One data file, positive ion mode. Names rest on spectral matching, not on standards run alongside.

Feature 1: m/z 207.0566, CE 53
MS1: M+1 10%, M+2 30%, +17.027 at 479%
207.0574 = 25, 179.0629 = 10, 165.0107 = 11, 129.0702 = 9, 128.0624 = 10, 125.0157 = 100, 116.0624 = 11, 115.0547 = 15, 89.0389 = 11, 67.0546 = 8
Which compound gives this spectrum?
Composition C12H12ClO+; not identified further. Retention 1.7 min.
Possible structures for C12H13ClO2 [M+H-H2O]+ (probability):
2-(2-chlorophenyl)-2-hydroxycyclohexan-1-one, O=C1CCCCC1(O)c1ccccc1Cl 15%
something else 85%
Assigned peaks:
m/z 67.0546 C5H7+
m/z 89.0389 C7H5+
m/z 115.0547 C9H7+ (loss of C3H5ClO)
m/z 116.0624 C9H8+•
m/z 125.0157 C7H6Cl+ (loss of C5H6O)
m/z 128.0624 C10H8+•
m/z 129.0702 C10H9+ (loss of C2H3ClO)
m/z 165.0107 C9H6ClO+ (loss of C3H6)
m/z 179.0629 C11H12Cl+ (loss of CO)
m/z 207.0574 C12H12ClO+ (precursor)

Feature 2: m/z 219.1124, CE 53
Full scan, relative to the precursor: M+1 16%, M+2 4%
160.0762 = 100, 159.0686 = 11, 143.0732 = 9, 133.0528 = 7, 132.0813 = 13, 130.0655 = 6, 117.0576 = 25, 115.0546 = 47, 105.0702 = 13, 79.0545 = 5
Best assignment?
N-Acetylserotonin, C12H14N2O2, [M+H]+, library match (level 2). SMILES CC(=O)NCCc1c[nH]c2ccc(O)cc12. Class: Organoheterocyclic compounds / Indoles and derivatives. Retention 1.6 min.
Assigned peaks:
m/z 105.0702 C8H9+
m/z 115.0546 C9H7+
m/z 117.0576 C8H7N+•
m/z 130.0655 C9H8N+ indolylmethyl (quinolinium)
m/z 132.0813 C9H10N+ (loss of C3H5NO2)
m/z 159.0686 C10H9NO+•
m/z 160.0762 C10H10NO+ (loss of C2H5NO)

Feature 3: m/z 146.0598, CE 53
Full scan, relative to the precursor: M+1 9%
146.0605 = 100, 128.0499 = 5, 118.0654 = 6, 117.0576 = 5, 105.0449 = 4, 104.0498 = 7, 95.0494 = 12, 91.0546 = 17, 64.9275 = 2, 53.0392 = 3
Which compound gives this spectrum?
Formula C9H7NO, ion [M+H]+. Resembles 4-Hydroxyquinoline (O=c1cc[nH]c2ccccc12) but not peak for peak; possibly an isomer. The isomer 8-hydroxyquinoline (Oc1cccc2cccnc12) fits about as well. (Quinolines and derivatives). Retention 1.6 min.
Assigned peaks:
m/z 91.0546 C7H7+ (loss of C2HNO)
m/z 104.0498 C7H6N+ (loss of C2H2O)
m/z 117.0576 C8H7N+•
m/z 118.0654 C8H8N+ (loss of CO)
m/z 128.0499 C9H6N+ (loss of H2O)
m/z 146.0605 C9H8NO+ (precursor)

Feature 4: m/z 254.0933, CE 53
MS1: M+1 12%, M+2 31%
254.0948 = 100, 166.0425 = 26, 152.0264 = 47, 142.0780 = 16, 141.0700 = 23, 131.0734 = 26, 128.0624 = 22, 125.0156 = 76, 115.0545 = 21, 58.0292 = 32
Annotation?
Ion C13H17ClNO2+, likely [M+H]+ of C13H16ClNO2; structure open. Retention 1.7 min.
Possible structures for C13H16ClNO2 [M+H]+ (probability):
Cyclohexanone, 2-(2-chlorophenyl)-6-hydroxy-2-(methylamino), CNC1(c2ccccc2Cl)CCCC(O)C1=O 12%
something else 88%
Assigned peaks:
m/z 58.0292 C2H4NO+
m/z 115.0545 C9H7+
m/z 125.0156 C7H6Cl+
m/z 128.0624 C10H8+•
m/z 131.0734 C9H9N+•
m/z 141.0700 C11H9+
m/z 142.0780 C11H10+•
m/z 152.0264 C8H7ClN+
m/z 166.0425 C9H9ClN+ (loss of C4H8O2)
m/z 254.0948 C13H17ClNO2+ (precursor)

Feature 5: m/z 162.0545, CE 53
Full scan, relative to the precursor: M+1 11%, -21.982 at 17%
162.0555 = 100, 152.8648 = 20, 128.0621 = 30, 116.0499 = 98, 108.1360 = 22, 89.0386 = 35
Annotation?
Ion C9H8NO2+, likely [M+H]+ of C9H7NO2; structure open. Retention 1.7 min.
Possible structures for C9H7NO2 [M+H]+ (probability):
2,8-Quinolinediol, O=c1ccc2cccc(O)c2[nH]1 41%
1,5-isoquinolinediol, O=c1[nH]ccc2c(O)cccc12 7%
quinoline-2,6-diol, Oc1ccc2nc(O)ccc2c1 6%
something else 46%
Assigned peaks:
m/z 89.0386 C7H5+ (loss of C2H3NO2)
m/z 116.0499 C8H6N+ (loss of CH2O2)
m/z 162.0555 C9H8NO2+ (precursor)

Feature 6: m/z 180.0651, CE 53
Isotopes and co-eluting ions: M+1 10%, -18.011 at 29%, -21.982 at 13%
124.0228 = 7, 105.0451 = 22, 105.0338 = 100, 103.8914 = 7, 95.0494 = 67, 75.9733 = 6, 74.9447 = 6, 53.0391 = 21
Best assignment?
Composition C9H10NO3+; not identified further. Likely class: Benzene and substituted derivatives. Retention 1.6 min.
Assigned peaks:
m/z 53.0391 C4H5+
m/z 95.0494 C6H7O+ (loss of C3H3NO2)
m/z 105.0338 C7H5O+ (loss of C2H5NO2)

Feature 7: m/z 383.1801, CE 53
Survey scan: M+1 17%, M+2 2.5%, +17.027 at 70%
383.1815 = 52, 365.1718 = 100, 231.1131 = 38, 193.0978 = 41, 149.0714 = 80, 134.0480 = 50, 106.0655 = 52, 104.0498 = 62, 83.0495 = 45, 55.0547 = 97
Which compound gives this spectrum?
Ion formula probably C18H27N2O7+. Retention 1.6 min.
Assigned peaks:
m/z 55.0547 C4H7+
m/z 83.0495 C5H7O+
m/z 104.0498 C7H6N+
m/z 106.0655 C7H8N+
m/z 134.0480 C7H6N2O+•
m/z 149.0714 C8H9N2O+
m/z 193.0978 C10H13N2O2+
m/z 231.1131 C13H15N2O2+
m/z 365.1718 C18H25N2O6+ (loss of H2O)
m/z 383.1815 C18H27N2O7+ (precursor)

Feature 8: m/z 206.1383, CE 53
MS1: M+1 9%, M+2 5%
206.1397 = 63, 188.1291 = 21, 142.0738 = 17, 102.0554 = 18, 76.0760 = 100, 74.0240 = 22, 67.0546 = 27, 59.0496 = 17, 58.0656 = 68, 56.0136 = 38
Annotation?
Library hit: Dexpanthenol; C9H19NO4; [M+H]+; CC(C)(CO)C(O)C(=O)NCCCO. Compound class: Fatty Acyls. Retention 1.6 min.
Assigned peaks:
m/z 56.0136 C2H2NO+
m/z 58.0656 C3H8N+
m/z 59.0496 C3H7O+
m/z 67.0546 C5H7+
m/z 74.0240 C2H4NO2+
m/z 76.0760 C3H10NO+
m/z 102.0554 C4H8NO2+
m/z 188.1291 C9H18NO3+ (loss of H2O)
m/z 206.1397 C9H20NO4+ (precursor)

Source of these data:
Sample origin: Rattus norvegicus
Acquired on: Thermo Q Exactive Orbitrap
This injection: health: chronic social isolation (depression model); time: 3 weeks treatment; treatment: vehicle (saline); material: serum; group: Chronic social isolation; chromatography: HILIC; SeQuant ZIC-HILIC (150 x 2.1mm,5um)
Title: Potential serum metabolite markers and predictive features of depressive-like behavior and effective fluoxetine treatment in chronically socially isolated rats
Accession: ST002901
